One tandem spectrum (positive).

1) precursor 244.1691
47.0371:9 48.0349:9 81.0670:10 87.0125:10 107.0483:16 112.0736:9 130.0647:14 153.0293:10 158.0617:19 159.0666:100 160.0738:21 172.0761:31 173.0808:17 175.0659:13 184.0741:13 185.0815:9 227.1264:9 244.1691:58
Ion C16H22NO+, likely [M+H]+ of C16H21NO; structure open. Likely class: Quinolines and derivatives. Estimated probability 0.92. Retention 264 s.
Candidates for C16H21NO [M+H]+, with the chance of each: HHQ, CCCCCCCc1cc(=O)c2ccccc2[nH]1 (10%); 2-(5-methylhexyl)-1H-quinolin-4-one, CC(C)CCCCc1cc(=O)c2ccccc2[nH]1 (4%); other (86%)
Assigned peaks: 244.1691: C16H22NO+ precursor; 172.0761: C11H10NO+ (C5H12 lost); 159.0666: C10H9NO+•; 130.0647: C9H8N+ (C7H14O lost); 107.0483: C7H7O+ (C9H15N lost)

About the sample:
Sample origin: Pseudomonas aeruginosa
MS platform: maXis
Treatment: no bicarbonate (control)
Strain: PACF09
Project: Bicarbonate and Pseudomonas 3D
